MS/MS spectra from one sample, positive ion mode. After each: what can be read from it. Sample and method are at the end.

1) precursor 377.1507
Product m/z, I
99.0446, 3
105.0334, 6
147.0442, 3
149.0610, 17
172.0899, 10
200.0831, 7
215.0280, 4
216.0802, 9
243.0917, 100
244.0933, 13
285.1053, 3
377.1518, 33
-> Riboflavin, Cc1cc2nc3c(=O)[nH]c(=O)nc-3n(CC(O)C(O)C(O)CO)c2cc1C; C17H20N4O6, [M+H]+. No standard was run. (p = 0.93). Eluted at 167 s.
Candidates for C17H20N4O6 [M+H]+, with the chance of each: Riboflavin, Cc1cc2nc3c(=O)[nH]c(=O)nc-3n(CC(O)C(O)C(O)CO)c2cc1C (93%); not listed (7%)
Annotated peaks: 105.0334 = C7H5O+; 149.0610 = C9H9O2+; 200.0831 = C11H10N3O+; 216.0802 = C16H10N+

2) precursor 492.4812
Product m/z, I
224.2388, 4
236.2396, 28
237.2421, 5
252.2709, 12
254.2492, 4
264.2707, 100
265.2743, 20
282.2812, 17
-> [M+H-H2O]+ of Cer 18:1;O2/14:0, C32H63NO3 (rule-based lipid annotation). Double-bond positions are not determined. Eluted at 616 s.
Annotated peaks: 236.2396 = C16H30N+; 252.2709 = C17H34N+; 254.2492 = C16H32NO+; 264.2707 = C18H34N+; 282.2812 = C18H36NO+

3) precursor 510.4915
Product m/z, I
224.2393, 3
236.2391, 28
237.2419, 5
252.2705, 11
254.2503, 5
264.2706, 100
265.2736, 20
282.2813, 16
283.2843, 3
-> Cer 18:1;O2/14:0, C32H63NO3, [M+H]+; ceramide by its class-specific fragments. Eluted at 617 s.
Annotated peaks: 236.2391 = C16H30N+; 252.2705 = C17H34N+; 254.2503 = C16H32NO+; 264.2706 = C18H34N+; 282.2813 = C18H36NO+

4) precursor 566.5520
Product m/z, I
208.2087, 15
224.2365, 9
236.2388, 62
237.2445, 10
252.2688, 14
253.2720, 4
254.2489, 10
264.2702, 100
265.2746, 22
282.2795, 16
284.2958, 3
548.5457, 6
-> ceramide; Cer 36:1;O2; C36H71NO3; [M+H]+. Eluted at 693 s.
Annotated peaks: 208.2087 = C14H26N+; 224.2365 = C15H30N+; 236.2388 = C16H30N+; 252.2688 = C17H34N+; 254.2489 = C16H32NO+; 264.2702 = C18H34N+; 282.2795 = C18H36NO+; 548.5457 = C36H70NO2+ (H2O lost)

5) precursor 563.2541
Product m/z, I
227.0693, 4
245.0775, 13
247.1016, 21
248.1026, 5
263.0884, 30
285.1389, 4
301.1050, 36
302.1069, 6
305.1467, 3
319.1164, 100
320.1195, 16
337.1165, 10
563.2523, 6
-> Formula only (level 4): C33H33F3N2O3, [M+H]+. Eluted at 206 s.

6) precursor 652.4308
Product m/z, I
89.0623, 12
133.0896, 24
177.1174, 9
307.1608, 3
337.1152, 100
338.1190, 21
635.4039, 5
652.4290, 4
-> Unknown. Eluted at 208 s.

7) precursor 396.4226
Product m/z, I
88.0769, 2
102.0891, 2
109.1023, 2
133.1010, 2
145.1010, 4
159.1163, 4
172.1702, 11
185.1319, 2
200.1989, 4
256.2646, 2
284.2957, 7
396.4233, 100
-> Ion formula probably C26H54NO+. (p = 0.76). Eluted at 619 s.
Annotated peaks: 88.0769 = C4H10NO+; 109.1023 = C8H13+; 172.1702 = C10H22NO+; 256.2646 = C16H34NO+; 284.2957 = C18H38NO+; 396.4233 = C26H54NO+ (precursor)

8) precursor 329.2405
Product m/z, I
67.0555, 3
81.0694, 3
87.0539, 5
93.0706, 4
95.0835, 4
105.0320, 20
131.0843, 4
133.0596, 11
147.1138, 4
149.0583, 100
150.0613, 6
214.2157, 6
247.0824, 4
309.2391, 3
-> Unknown. Eluted at 354 s.

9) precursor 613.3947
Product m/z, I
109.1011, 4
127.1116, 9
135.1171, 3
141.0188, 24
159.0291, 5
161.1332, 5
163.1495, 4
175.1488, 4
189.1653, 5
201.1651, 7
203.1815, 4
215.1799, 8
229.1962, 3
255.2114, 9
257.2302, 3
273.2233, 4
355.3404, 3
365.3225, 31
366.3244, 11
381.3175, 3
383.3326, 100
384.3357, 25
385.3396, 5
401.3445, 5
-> C33H57O10+; most likely C33H56O10 as [M+H]+. No structure assigned. Likely class: Steroids and steroid derivatives. (p = 0.97). Eluted at 330 s.
Annotated peaks: 127.1116 = C8H15O+; 141.0188 = C6H5O4+; 159.0291 = C6H7O5+; 161.1332 = C12H17+; 163.1495 = C12H19+; 189.1653 = C14H21+; 201.1651 = C15H21+; 203.1815 = C15H23+; 215.1799 = C16H23+; 255.2114 = C19H27+; 383.3326 = C27H43O+; 401.3445 = C27H45O2+

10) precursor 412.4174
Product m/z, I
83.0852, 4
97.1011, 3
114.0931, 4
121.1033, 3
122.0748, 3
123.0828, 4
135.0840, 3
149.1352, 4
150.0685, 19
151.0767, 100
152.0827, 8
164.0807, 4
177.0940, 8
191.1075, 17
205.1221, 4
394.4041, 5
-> Ion C26H54NO2+; neutral C26H53NO2, RDBE 1; structure open. Eluted at 625 s.
Annotated peaks: 114.0931 = C6H12NO+; 394.4041 = C26H52NO+ (H2O lost)

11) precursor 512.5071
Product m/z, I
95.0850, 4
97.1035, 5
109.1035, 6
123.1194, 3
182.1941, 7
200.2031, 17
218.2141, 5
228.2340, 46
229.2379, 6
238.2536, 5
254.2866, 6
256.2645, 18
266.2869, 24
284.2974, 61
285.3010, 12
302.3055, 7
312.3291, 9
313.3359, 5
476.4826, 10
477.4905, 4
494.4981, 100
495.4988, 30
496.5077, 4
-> [M+H]+ of C32H65NO3. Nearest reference: Cer 32:0;O2; the fit is partial. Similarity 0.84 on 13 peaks. Eluted at 629 s.
Annotated peaks: 95.0850 = C7H11+; 228.2340 = C14H30NO+; 238.2536 = C16H32N+; 254.2866 = C17H36N+; 256.2645 = C16H34NO+; 266.2869 = C18H36N+; 284.2974 = C18H38NO+; 302.3055 = C18H40NO2+; 476.4826 = C32H62NO+ (2 H2O lost); 494.4981 = C32H64NO2+ (H2O lost)

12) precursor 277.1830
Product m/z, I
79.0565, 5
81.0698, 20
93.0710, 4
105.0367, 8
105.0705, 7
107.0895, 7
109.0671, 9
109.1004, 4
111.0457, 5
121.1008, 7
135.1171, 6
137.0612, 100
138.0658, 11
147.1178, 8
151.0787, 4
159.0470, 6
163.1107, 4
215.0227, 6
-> Ion formula C17H25O3+; adduct and structure open. (p = 1.00). Eluted at 316 s.
Annotated peaks: 81.0698 = C6H9+; 105.0705 = C8H9+; 111.0457 = C6H7O2+; 121.1008 = C9H13+; 135.1171 = C10H15+; 137.0612 = C8H9O2+; 147.1178 = C11H15+

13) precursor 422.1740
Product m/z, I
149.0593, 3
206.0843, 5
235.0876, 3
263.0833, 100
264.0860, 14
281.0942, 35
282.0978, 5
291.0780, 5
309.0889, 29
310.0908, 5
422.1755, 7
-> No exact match. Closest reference: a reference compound, CC(C)CC(NC(=O)c1cc(-c2ccccn2)nc2ccccc12)C(=O)O ([M+H]+ 364.1656), shifted by +58.0055 (+C2H2O2). Ion C23H24N3O5+, neutral C23H23N3O5. Treat the relationship as a lead only. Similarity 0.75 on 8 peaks. Eluted at 324 s.
Annotated peaks: 235.0876 = C15H11N2O+; 263.0833 = C16H11N2O2+; 281.0942 = C16H13N2O3+; 291.0780 = C17H11N2O3+; 309.0889 = C17H13N2O4+; 422.1755 = C23H24N3O5+ (precursor)

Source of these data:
Sample origin: Homo sapiens
MS platform: maXis
Study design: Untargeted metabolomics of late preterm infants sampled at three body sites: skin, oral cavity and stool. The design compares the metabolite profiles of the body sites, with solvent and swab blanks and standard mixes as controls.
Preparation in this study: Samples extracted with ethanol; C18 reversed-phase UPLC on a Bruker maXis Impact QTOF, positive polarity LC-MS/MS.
Material: feces
Clinical group: healthy late preterm infant
Method: C18 RP-UPLC maXis Impact positive mode
